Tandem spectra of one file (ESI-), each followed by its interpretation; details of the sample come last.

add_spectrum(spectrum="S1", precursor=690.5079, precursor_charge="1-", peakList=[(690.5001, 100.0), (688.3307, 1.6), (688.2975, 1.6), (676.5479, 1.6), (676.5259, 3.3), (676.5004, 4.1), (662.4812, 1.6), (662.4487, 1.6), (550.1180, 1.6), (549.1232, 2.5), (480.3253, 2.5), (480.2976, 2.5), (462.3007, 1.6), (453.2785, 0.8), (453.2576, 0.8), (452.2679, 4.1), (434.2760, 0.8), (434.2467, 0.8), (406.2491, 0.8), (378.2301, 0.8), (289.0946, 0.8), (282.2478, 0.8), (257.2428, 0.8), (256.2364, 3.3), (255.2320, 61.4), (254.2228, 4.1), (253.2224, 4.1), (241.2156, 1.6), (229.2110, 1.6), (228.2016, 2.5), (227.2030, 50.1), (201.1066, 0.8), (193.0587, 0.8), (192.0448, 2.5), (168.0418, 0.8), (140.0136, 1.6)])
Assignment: [M-H]- of C37H74NO8P. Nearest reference: PE 16:0_16:0; the fit is partial. Class: phosphatidylethanolamine. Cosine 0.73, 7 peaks. tR 2.5 min.

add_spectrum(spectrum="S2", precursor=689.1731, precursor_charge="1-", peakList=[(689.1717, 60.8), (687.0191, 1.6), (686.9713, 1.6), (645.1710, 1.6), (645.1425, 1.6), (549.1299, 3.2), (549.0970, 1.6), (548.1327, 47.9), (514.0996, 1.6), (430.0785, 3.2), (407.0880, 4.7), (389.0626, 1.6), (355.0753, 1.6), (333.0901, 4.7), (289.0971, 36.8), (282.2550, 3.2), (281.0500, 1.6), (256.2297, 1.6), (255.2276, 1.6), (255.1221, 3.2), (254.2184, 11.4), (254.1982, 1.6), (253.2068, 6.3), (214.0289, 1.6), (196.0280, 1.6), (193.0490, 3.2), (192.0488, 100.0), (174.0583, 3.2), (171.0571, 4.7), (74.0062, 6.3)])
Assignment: Composition C32H34N4NaO8S2-; not identified further. Another ion of the same compound would help confirm this. Confidence 0.95. tR 2.5 min.

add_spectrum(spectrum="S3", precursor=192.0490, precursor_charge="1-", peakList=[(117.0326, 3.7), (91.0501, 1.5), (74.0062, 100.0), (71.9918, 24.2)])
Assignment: Ion C10H10NOS-, likely [M-H]- of C10H11NOS; structure open. Class: Benzene and substituted derivatives. Confidence 0.97. tR 2.6 min.
Structure candidates for C10H11NOS [M-H]-, most likely first: N-ethanethioyl-2-phenylacetamide, CC(=S)NC(=O)Cc1ccccc1: 0.20; O=C(Cc1ccccc1)NC=CS (in silico): 0.10; none of these: 0.70

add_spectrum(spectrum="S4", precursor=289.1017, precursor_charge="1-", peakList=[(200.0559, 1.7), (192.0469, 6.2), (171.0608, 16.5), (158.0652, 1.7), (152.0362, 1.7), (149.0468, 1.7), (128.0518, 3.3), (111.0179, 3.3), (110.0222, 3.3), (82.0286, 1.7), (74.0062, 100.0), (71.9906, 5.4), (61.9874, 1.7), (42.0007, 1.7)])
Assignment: Ion C15H17N2O2S-, likely [M-H]- of C15H18N2O2S; structure open. Confidence 0.99. tR 2.6 min.
Structure candidates for C15H18N2O2S [M-H]-, most likely first: CC1(C)CN2C(=O)C(NC(=O)Cc3ccccc3)C2S1 (in silico): 0.20; none of these: 0.80

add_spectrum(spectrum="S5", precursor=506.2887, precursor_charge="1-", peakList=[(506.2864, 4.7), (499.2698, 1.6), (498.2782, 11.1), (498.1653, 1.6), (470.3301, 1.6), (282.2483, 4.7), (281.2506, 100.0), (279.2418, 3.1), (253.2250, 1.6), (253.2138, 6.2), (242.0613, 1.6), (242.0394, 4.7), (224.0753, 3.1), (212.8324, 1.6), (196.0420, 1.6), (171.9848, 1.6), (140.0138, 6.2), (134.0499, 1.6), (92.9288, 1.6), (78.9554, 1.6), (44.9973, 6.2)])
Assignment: Ion C24H45NO8P-, likely [M-H]- of C24H46NO8P; structure open. Class: Glycerophospholipids. Confidence 0.96. tR 2.8 min.
Structure candidates for C24H46NO8P [M-H]-, most likely first: CCCCCCCCC=CCCCCCCCC(=O)OCC(COP(=O)(O)OCCN)OC=O (in silico): 0.15; CCCCCCCCC=CCCCCCCCC(=O)OC(COC=O)COP(=O)(O)OCCN (in silico): 0.08; none of these: 0.77

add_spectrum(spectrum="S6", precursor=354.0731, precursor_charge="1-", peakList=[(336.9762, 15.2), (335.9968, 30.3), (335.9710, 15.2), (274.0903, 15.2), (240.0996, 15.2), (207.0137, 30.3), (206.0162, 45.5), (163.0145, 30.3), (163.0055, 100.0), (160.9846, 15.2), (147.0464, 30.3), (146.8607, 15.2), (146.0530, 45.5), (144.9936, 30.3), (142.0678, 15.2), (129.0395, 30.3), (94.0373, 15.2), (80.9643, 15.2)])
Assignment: Level 4: C15H15F2N3O3S | [M-H]-. tR 2.9 min.

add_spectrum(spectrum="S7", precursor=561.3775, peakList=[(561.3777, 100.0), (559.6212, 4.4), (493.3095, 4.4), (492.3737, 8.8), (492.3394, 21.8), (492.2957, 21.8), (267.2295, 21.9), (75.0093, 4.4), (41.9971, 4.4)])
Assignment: Not annotated. tR 3.1 min.

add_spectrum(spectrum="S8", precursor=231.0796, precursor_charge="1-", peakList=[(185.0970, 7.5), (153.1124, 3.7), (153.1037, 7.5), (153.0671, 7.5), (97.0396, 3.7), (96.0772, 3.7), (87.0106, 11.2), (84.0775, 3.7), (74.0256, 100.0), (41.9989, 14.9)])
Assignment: Ion C9H15N2O3S-, likely [M-H]- of C9H16N2O3S; structure open. Class: Carboxylic acids and derivatives. Confidence 0.92. tR 3.2 min.
Structure candidates for C9H16N2O3S [M-H]-, most likely first: CCCC1NC(C(=O)NCC(=O)O)CS1 (in silico): 0.09; CC(C)C1NC(C(=O)NCC(=O)O)CS1 (in silico): 0.05; CC1NC(C(=O)NCC(=O)O)C(C)(C)S1 (in silico): 0.03; none of these: 0.83

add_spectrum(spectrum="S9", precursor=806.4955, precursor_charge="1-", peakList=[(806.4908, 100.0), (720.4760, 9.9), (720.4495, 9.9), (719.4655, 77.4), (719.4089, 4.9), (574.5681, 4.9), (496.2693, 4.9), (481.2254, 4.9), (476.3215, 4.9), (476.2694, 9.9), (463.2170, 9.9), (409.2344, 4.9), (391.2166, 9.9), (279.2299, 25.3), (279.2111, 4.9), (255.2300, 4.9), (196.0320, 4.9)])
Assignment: Ion C44H73NO10P-, likely [M-H]- of C44H74NO10P; structure open. Class: Glycerophospholipids. Confidence 1.00. tR 3.3 min.

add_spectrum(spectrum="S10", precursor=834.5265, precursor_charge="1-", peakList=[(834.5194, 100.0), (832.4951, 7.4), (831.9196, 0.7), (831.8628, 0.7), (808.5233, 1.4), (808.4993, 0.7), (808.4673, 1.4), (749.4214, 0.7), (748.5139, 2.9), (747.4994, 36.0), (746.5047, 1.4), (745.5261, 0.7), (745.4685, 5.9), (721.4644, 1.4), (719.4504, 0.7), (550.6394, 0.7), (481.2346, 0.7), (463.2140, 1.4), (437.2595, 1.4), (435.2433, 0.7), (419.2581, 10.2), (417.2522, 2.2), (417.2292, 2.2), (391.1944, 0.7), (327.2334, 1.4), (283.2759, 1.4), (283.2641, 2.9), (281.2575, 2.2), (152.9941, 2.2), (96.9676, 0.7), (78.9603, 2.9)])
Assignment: Formula C46H78NO10P ([M-H]-), rings plus double bonds: 9. No structure assigned. tR 3.3 min.

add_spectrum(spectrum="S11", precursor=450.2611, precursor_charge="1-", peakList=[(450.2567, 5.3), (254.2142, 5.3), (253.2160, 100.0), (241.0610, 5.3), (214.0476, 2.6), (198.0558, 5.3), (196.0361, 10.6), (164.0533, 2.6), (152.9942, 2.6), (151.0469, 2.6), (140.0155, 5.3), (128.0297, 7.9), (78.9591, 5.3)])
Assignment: LPE 16:1, C21H42NO7P, [M-H]-; lysophosphatidylethanolamine by its class-specific fragments. The chain is known only by its carbons and double bonds. tR 3.3 min.

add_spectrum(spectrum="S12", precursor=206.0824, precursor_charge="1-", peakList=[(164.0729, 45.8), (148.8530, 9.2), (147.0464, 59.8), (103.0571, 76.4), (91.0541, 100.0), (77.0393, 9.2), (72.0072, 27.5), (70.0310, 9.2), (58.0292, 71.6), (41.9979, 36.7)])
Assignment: [M-H]-, C11H13NO3, CC(=O)NC(Cc1ccccc1)C(=O)O, N-acetylphenylalanine [level 2]. Class: Organic acids and derivatives / Carboxylic acids and derivatives. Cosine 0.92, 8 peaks. tR 3.4 min.

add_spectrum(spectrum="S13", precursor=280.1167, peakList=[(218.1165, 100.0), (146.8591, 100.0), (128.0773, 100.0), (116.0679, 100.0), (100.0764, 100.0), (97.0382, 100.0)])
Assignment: Unknown. tR 3.4 min.

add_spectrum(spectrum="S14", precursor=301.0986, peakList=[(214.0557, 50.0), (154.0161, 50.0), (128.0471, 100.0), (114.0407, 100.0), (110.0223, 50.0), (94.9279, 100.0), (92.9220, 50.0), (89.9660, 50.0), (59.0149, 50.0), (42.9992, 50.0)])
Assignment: Unknown. tR 3.4 min.

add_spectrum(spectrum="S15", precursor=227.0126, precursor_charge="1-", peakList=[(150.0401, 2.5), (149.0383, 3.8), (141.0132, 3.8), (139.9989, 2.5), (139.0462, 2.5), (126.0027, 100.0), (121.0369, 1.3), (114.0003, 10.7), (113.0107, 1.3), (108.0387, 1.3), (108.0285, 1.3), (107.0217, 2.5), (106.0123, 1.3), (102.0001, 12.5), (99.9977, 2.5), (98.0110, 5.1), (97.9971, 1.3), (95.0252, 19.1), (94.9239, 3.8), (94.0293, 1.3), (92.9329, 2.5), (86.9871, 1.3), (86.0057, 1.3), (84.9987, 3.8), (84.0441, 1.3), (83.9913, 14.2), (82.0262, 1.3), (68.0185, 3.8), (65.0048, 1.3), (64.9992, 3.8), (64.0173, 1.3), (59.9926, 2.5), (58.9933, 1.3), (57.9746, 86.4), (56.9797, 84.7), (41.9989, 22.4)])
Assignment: Ion C8H7N2O4S-, likely [M-H]- of C8H8N2O4S; structure open. Class: Carboxylic acids and derivatives. Confidence 0.93. tR 3.4 min.

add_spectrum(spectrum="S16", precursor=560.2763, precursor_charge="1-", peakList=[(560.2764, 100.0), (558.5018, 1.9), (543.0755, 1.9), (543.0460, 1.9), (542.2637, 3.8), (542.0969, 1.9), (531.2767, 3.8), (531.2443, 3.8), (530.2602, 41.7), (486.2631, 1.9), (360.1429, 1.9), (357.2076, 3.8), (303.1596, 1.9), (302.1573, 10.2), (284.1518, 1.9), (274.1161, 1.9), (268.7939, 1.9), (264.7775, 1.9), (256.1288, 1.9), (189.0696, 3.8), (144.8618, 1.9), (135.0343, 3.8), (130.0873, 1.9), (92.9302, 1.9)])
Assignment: Formula only (level 4): ion C30H35FN7O3-; adduct uncertain. tR 3.6 min.

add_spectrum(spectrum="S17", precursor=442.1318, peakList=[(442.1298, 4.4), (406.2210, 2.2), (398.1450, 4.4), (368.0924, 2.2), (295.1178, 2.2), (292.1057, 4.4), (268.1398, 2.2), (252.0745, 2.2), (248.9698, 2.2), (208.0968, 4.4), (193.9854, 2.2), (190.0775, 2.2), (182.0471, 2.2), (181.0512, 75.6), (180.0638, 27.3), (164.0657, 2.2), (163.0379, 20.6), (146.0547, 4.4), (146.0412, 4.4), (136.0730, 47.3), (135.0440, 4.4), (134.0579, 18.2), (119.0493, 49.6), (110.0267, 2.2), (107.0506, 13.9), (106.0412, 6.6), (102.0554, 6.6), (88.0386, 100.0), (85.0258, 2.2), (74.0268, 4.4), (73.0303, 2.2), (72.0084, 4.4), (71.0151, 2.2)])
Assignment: No confident match or formula. tR 3.7 min.

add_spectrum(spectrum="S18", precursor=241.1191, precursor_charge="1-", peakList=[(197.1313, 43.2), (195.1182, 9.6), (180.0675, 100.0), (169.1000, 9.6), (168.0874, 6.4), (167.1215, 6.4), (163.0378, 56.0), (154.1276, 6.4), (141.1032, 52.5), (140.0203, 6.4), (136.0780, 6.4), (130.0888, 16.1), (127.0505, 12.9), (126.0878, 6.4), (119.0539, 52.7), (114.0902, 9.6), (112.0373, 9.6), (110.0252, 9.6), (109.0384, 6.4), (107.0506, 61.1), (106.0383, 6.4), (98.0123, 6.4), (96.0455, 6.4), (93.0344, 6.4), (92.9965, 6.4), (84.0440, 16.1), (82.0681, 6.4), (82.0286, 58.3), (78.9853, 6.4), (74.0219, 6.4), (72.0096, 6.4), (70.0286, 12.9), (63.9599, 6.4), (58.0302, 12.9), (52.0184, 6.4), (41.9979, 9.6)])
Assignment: Ion C11H17N2O4-, likely [M-H]- of C11H18N2O4; structure open. Confidence 0.92. tR 3.8 min.

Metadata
Organism or sample type: Homo sapiens
Instrument: ABI Sciex 6600 TripleTOF
Strain: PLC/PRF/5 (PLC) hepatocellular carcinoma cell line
Material: Cultured cells
Genotype: circLARP2 knockout
Run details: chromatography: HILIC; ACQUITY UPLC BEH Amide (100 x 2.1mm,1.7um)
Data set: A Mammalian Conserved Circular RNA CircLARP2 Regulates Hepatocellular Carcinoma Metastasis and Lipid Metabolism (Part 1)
